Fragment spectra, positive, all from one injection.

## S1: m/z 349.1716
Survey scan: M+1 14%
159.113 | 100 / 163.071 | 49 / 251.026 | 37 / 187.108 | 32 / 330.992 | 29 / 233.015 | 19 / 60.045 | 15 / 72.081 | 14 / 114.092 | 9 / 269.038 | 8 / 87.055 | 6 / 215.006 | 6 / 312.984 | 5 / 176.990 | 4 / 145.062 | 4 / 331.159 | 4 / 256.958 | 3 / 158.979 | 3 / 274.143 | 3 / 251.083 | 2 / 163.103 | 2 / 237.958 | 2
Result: Ion C13H25N4O7+, likely [M+H]+ of C13H24N4O7; structure open. Class: Polypeptides. Observed at 86 s. CE 32.
Ranked candidates for C13H24N4O7 [M+H]+: CC(C)C(NC(=O)C(N)CO)C(=O)NC(CO)C(=O)NCC(=O)O (in silico) 0.20; none of these 0.80
Peak assignments: 187.108 = C8H15N2O3+; 163.071 = C5H11N2O4+; 159.113 = C7H15N2O2+; 114.092 = C6H12NO+; 87.055 = C3H7N2O+; 72.081 = C4H10N+; 60.045 = C2H6NO+

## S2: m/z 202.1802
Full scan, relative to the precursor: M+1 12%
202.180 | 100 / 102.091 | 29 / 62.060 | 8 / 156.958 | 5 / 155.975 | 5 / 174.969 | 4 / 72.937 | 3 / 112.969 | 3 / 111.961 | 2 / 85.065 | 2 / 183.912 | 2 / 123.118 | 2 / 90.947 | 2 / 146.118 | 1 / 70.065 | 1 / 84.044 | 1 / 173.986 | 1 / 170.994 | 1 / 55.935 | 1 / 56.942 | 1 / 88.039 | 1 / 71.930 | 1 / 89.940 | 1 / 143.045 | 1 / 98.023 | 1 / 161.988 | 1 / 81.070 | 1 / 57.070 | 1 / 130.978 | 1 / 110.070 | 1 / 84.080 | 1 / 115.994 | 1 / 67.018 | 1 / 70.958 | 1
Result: Composition C11H24NO2+; not identified further. Observed at 87 s. CE 32.
Ranked candidates for C11H23NO2 [M+H]+: 4-Hydroxy-1-(2-hydroxyethyl)-2,2,6,6-tetramethylpiperidine, CC1(C)CC(O)CC(C)(C)N1CCO 0.16; none of these 0.84
Peak assignments: 202.180 = precursor; 146.118 = C7H16NO2+ loss of C4H8; 123.118 = C9H15+ loss of C2H9NO2; 102.091 = C5H12NO+; 85.065 = C5H9O+; 84.044 = C4H6NO+; 70.065 = C4H8N+; 62.060 = C2H8NO+

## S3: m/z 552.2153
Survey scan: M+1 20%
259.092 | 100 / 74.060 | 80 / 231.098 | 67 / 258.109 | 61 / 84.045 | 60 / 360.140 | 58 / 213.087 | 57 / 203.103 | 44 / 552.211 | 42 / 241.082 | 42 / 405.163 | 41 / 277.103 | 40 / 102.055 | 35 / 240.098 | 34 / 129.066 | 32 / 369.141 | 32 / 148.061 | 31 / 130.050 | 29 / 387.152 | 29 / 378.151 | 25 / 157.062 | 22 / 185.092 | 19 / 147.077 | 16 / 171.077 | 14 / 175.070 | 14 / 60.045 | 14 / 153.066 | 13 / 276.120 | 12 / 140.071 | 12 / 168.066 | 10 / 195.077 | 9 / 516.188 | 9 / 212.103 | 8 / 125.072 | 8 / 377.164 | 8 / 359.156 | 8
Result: Ion C20H34N5O13+, likely [M+H]+ of C20H33N5O13; structure open. Class: Polypeptides. Observed at 87 s. CE 32.
Ranked candidates for C20H33N5O13 [M+H]+: CC(O)C(NC(=O)C(CO)NC(=O)C(N)CO)C(=O)NC(CCC(=O)O)C(=O)NC(CCC(=O)O)C(=O)O (in silico) 0.10; none of these 0.90
Peak assignments: 552.211 = precursor; 405.163 = C15H25N4O9+; 378.151 = C14H24N3O9+; 369.141 = C15H21N4O7+; 360.140 = C14H22N3O8+; 277.103 = C10H17N2O7+; 276.120 = C10H18N3O6+; 259.092 = C10H15N2O6+; 258.109 = C10H16N3O5+; 241.082 = C10H13N2O5+; 240.098 = C10H14N3O4+; 231.098 = C9H15N2O5+; 213.087 = C9H13N2O4+; 212.103 = C9H14N3O3+; 203.103 = C8H15N2O4+; 195.077 = C9H11N2O3+; 185.092 = C8H13N2O3+; 171.077 = C7H11N2O3+; 168.066 = C8H10NO3+; 157.062 = C6H9N2O3+; 153.066 = C7H9N2O2+; 148.061 = C5H10NO4+; 147.077 = C5H11N2O3+; 140.071 = C7H10NO2+; 130.050 = C5H8NO3+; 129.066 = C5H9N2O2+; 125.072 = C6H9N2O+; 102.055 = C4H8NO2+; 84.045 = C4H6NO+; 74.060 = C3H8NO+; 60.045 = C2H6NO+

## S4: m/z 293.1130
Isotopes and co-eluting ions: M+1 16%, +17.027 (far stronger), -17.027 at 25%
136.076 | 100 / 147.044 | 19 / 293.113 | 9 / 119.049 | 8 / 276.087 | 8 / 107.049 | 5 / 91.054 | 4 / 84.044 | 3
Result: Ion C14H17N2O5+, likely [M+H]+ of C14H16N2O5; structure open. Class: Carboxylic acids and derivatives. Observed at 89 s. CE 32.
Ranked candidates: NC(Cc1ccc(O)cc1)C(=O)N1C(=O)CCC1C(=O)O as [M+H]+ (in silico) 0.14; tyrosylglutamic acid, NC(Cc1ccc(O)cc1)C(=O)NC(CCC(=O)O)C(=O)O as [M+H-H2O]+ 0.12; none of these 0.74
Peak assignments: 293.113 = precursor; 276.087 = C14H14NO5+ loss of NH3; 147.044 = C9H7O2+; 136.076 = C8H10NO+; 119.049 = C8H7O+; 107.049 = C7H7O+

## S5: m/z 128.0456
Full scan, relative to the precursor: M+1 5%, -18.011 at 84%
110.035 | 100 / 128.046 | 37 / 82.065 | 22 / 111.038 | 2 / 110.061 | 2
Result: Ion C4H6N3O2+, likely [M+H]+ of C4H5N3O2; structure open. Class: Azoles. Observed at 90 s. CE 32.
Ranked candidates for C4H5N3O2 [M+H]+: 4-amino-1H-imidazole-5-carboxylic acid, Nc1nc[nH]c1C(=O)O 0.06; 5-amino-1H-pyrazole-4-carboxylic acid, Nc1[nH]ncc1C(=O)O 0.04; none of these 0.90
Peak assignments: 128.046 = precursor; 110.035 = C4H4N3O+ loss of H2O

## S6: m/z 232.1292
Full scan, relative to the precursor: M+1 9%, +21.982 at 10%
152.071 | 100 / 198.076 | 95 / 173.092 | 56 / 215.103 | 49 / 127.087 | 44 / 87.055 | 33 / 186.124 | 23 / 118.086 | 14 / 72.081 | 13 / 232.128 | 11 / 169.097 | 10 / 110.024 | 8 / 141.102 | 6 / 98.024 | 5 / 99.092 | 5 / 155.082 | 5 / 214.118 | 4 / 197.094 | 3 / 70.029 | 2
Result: Ion C9H18N3O4+, likely [M+H]+ of C9H17N3O4; structure open. Class: Carboxylic acids and derivatives. Observed at 91 s. CE 32.
Ranked candidates for C9H17N3O4 [M+H]+: Asn-Val, CC(C)C(NC(=O)C(N)CC(N)=O)C(=O)O 0.32; none of these 0.68
Peak assignments: 232.128 = precursor; 215.103 = C9H15N2O4+ loss of NH3; 186.124 = C8H16N3O2+ loss of CH2O2; 173.092 = C7H13N2O3+ loss of C2H5NO; 169.097 = C8H13N2O2+ loss of CH5NO2; 155.082 = C7H11N2O2+ loss of C2H7NO2; 152.071 = C8H10NO2+ loss of CH8N2O2; 141.102 = C7H13N2O+ loss of C2H5NO3; 127.087 = C6H11N2O+; 118.086 = C5H12NO2+; 110.024 = C5H4NO2+; 99.092 = C5H11N2+; 98.024 = C4H4NO2+; 87.055 = C3H7N2O+; 72.081 = C4H10N+

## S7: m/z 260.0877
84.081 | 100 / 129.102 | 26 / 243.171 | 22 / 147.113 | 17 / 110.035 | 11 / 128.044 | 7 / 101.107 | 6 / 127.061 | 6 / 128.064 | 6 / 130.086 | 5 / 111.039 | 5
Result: Ion C9H14N3O6+, likely [M+H]+ of C9H13N3O6; structure open. Observed at 91 s. CE 32.
Ranked candidates for C9H13N3O6 [M+H]+: Nc1c(C(=O)O)ncn1C1OC(CO)C(O)C1O 0.32; none of these 0.68
Peak assignments: 130.086 = C6H12NO2+; 129.102 = C6H13N2O+; 110.035 = C4H4N3O+; 84.081 = C5H10N+

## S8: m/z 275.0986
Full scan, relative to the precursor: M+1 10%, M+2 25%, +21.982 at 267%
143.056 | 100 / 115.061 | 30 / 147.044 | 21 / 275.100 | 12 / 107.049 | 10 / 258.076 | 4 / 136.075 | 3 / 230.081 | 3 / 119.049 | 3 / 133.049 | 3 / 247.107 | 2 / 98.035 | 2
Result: Ion C9H15N4O6+, likely [M+H]+ of C9H14N4O6; structure open. Observed at 91 s. CE 32.
Peak assignments: 275.100 = precursor; 143.056 = C4H7N4O2+; 107.049 = C7H7O+

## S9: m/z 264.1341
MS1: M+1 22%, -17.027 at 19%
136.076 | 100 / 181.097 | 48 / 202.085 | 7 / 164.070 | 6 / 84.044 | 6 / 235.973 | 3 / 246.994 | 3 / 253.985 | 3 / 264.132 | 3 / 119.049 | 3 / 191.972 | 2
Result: Best ion formula, uncertain: C13H18N3O3+. Class: Carboxylic acids and derivatives. Observed at 91 s. CE 32.
Peak assignments: 264.132 = precursor; 202.085 = C12H12NO2+ loss of CH6N2O; 181.097 = C9H13N2O2+ loss of C4H5NO; 164.070 = C9H10NO2+; 136.076 = C8H10NO+; 84.044 = C4H6NO+

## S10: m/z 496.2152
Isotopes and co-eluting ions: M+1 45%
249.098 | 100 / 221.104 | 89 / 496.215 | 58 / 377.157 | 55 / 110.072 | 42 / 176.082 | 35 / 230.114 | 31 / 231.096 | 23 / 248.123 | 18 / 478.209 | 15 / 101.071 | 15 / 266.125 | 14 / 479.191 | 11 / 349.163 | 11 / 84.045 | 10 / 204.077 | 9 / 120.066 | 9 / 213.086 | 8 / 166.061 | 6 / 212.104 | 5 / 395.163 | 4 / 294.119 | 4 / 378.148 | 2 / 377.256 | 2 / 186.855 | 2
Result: Ion C20H30N7O8+, likely [M+H]+ of C20H29N7O8; structure open. Class: Polypeptides. Observed at 99 s. CE 32.
Ranked candidates for C20H29N7O8 [M+H]+: CC(O)C(NC(=O)C(CCC(N)=O)NC(=O)C(Cc1cnc[nH]1)NC(=O)C1CCC(=O)N1)C(=O)O (in silico) 0.11; none of these 0.89
Peak assignments: 496.215 = precursor; 377.157 = C16H21N6O5+; 349.163 = C15H21N6O4+; 266.125 = C11H16N5O3+; 249.098 = C11H13N4O3+; 231.096 = C7H13N5O4+•; 221.104 = C10H13N4O2+; 212.104 = C9H14N3O3+; 204.077 = C10H10N3O2+; 176.082 = C9H10N3O+; 166.061 = C7H8N3O2+; 120.066 = C4H10NO3+; 110.072 = C5H8N3+; 101.071 = C4H9N2O+; 84.045 = C4H6NO+

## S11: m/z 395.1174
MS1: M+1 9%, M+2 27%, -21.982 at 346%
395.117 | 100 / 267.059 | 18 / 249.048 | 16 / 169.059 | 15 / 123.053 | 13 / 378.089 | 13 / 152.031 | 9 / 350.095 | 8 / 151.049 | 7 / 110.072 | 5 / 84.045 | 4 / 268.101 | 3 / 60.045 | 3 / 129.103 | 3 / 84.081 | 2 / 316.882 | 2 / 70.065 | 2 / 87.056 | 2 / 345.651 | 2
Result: Ion C14H20N4NaO8+, likely [M+Na]+ of C14H20N4O8; structure open. Observed at 100 s. CE 32.
Ranked candidates for C14H20N4O8 [M+Na]+: NC(=O)CCC(NC(=O)C(CC(=O)O)NC(=O)C1CCC(=O)N1)C(=O)O (in silico) 0.19; none of these 0.81
Peak assignments: 395.117 = precursor; 267.059 = C9H12N2NaO6+; 249.048 = C9H10N2NaO5+; 169.059 = C5H10N2NaO3+; 152.031 = C5H7NNaO3+; 129.103 = C6H13N2O+; 123.053 = C4H8N2NaO+; 110.072 = C5H8N3+; 87.056 = C3H7N2O+; 84.081 = C5H10N+; 84.045 = C4H6NO+; 70.065 = C4H8N+; 60.045 = C2H6NO+

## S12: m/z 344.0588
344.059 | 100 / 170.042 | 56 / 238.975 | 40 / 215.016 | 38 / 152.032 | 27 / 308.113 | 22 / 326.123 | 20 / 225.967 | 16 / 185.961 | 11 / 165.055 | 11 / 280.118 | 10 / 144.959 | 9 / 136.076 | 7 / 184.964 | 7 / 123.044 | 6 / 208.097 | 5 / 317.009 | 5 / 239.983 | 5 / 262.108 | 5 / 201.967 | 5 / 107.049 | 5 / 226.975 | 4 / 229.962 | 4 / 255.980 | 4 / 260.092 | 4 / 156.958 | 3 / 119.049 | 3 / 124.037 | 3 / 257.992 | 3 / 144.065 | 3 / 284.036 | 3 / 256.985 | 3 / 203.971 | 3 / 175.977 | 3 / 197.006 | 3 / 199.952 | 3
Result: Ion C11H15NNaO10+, likely [M+Na]+ of C11H15NO10; structure open. Class: Carboxylic acids and derivatives. Observed at 102 s. CE 32.
Peak assignments: 344.059 = precursor; 215.016 = C6H8NaO7+; 197.006 = C6H6NaO6+; 170.042 = C5H9NNaO4+; 165.055 = C9H9O3+; 152.032 = C5H7NNaO3+; 144.065 = C6H10NO3+; 136.076 = C8H10NO+; 124.037 = C4H7NNaO2+; 123.044 = C7H7O2+; 119.049 = C8H7O+; 107.049 = C7H7O+

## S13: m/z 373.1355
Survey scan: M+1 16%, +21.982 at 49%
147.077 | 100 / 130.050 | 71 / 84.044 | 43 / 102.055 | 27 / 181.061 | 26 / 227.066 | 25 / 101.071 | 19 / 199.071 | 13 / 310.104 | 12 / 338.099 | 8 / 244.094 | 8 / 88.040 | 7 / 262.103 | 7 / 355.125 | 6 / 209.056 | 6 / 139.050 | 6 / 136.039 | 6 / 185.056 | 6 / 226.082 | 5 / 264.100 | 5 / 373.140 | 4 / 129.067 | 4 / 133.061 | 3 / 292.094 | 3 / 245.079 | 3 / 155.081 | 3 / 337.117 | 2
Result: Composition C14H21N4O8+; not identified further. Observed at 102 s. CE 32.
Peak assignments: 373.140 = precursor; 355.125 = C14H19N4O7+ loss of H2O; 338.099 = C14H16N3O7+ loss of H2O + NH3; 310.104 = C13H16N3O6+ loss of CH5NO2; 262.103 = C9H16N3O6+; 244.094 = C9H14N3O5+; 227.066 = C9H11N2O5+; 226.082 = C9H12N3O4+; 209.056 = C9H9N2O4+; 199.071 = C8H11N2O4+; 185.056 = C7H9N2O4+; 181.061 = C8H9N2O3+; 147.077 = C5H11N2O3+; 139.050 = C6H7N2O2+; 136.039 = C7H6NO2+; 130.050 = C5H8NO3+; 102.055 = C4H8NO2+; 101.071 = C4H9N2O+; 88.040 = C3H6NO2+; 84.044 = C4H6NO+

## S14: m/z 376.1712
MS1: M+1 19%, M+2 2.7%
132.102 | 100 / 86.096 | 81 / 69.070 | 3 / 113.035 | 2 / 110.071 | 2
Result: Formula C15H25N3O8 ([M+H]+), rings plus double bonds: 5. No structure assigned. Observed at 104 s. CE 32.
Peak assignments: 132.102 = C6H14NO2+; 86.096 = C5H12N+

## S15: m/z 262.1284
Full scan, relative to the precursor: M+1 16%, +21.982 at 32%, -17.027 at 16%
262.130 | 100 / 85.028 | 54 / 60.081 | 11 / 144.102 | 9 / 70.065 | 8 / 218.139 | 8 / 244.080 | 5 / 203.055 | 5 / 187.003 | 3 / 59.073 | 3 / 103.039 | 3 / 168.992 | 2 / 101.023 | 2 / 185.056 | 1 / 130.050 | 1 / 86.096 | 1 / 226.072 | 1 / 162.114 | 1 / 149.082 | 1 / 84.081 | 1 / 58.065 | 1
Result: Level 3: CAR 4:1;O2 | C11H19NO6 | [M+H]+. The places of the oxygens and of any double bond are not determined. Observed at 104 s. CE 32.
Peak assignments: 262.130 = precursor; 218.139 = C10H20NO4+ loss of CO2; 203.055 = C8H11O6+ loss of C3H9N; 144.102 = C7H14NO2+; 103.039 = C4H7O3+; 85.028 = C4H5O2+; 70.065 = C4H8N+; 60.081 = C3H10N+

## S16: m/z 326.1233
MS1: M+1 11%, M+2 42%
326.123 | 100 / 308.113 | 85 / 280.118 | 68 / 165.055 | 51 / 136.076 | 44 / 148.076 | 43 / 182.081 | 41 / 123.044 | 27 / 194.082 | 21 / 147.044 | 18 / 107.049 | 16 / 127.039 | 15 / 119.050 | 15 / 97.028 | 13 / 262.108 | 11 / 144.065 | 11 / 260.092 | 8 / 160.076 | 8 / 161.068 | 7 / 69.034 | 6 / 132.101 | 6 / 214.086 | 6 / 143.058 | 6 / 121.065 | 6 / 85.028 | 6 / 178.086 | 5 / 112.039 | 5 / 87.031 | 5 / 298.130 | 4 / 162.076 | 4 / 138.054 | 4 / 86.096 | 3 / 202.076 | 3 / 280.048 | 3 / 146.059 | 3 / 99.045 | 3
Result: Composition C15H20NO7+; not identified further. Class: Carboxylic acids and derivatives. Observed at 110 s. CE 32.
Peak assignments: 326.123 = precursor; 308.113 = C15H18NO6+ loss of H2O; 298.130 = C14H20NO6+ loss of CO; 280.118 = C14H18NO5+ loss of CH2O2; 262.108 = C14H16NO4+ loss of CH2O2 + H2O; 260.092 = C14H14NO4+ loss of CH6O3; 214.086 = C13H12NO2+; 194.082 = C10H12NO3+; 182.081 = C9H12NO3+; 178.086 = C10H12NO2+; 165.055 = C9H9O3+; 162.076 = C6H12NO4+; 160.076 = C10H10NO+; 148.076 = C9H10NO+; 147.044 = C9H7O2+; 144.065 = C6H10NO3+; 138.054 = C7H8NO2+; 136.076 = C8H10NO+; 132.101 = C6H14NO2+; 127.039 = C6H7O3+; 123.044 = C7H7O2+; 121.065 = C8H9O+; 119.050 = C8H7O+; 112.039 = C5H6NO2+; 107.049 = C7H7O+; 97.028 = C5H5O2+; 86.096 = C5H12N+; 85.028 = C4H5O2+; 69.034 = C4H5O+

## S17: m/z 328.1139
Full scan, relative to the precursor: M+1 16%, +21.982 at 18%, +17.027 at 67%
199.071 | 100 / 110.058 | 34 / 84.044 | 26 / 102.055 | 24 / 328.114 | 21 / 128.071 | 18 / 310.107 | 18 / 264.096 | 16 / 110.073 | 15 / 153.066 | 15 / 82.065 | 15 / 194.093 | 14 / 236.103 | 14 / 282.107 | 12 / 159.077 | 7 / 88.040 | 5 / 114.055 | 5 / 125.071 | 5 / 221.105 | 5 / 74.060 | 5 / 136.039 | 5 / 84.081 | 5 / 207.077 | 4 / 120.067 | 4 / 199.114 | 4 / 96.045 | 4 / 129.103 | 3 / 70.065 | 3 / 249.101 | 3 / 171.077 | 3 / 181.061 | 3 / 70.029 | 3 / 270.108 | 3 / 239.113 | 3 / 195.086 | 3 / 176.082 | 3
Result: Composition C13H18N3O7+; not identified further. Observed at 112 s. CE 32.
Peak assignments: 328.114 = precursor; 236.103 = C11H14N3O3+ loss of C2H4O4; 207.077 = C10H11N2O3+; 199.071 = C8H11N2O4+; 194.093 = C9H12N3O2+; 159.077 = C6H11N2O3+; 153.066 = C7H9N2O2+; 136.039 = C7H6NO2+; 128.071 = C6H10NO2+; 125.071 = C6H9N2O+; 120.067 = C4H10NO3+; 114.055 = C5H8NO2+; 102.055 = C4H8NO2+; 88.040 = C3H6NO2+; 84.081 = C5H10N+; 84.044 = C4H6NO+; 82.065 = C5H8N+; 74.060 = C3H8NO+

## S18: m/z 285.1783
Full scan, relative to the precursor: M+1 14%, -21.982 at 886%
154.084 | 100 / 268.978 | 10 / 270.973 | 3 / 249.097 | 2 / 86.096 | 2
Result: Composition C12H26N2NaO4+; not identified further. Class: Carboxylic acids and derivatives. Observed at 114 s. CE 32.
Peak assignments: 154.084 = C6H13NNaO2+

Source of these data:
Organism: Homo sapiens
MS platform: Thermo Q Exactive HF-X Orbitrap
Study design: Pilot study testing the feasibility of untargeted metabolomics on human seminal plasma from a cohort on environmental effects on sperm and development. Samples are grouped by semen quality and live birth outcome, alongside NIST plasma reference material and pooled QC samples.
Birth outcome: Not-live birth
Clinical group: normal semen quality
Material: seminal plasma
Sample metadata: seminal quality: NSQ; chromatography: Reversed phase; Acquity UPLC HSS T3 C18 (100 x 2.1mm, 1.8um)
Project: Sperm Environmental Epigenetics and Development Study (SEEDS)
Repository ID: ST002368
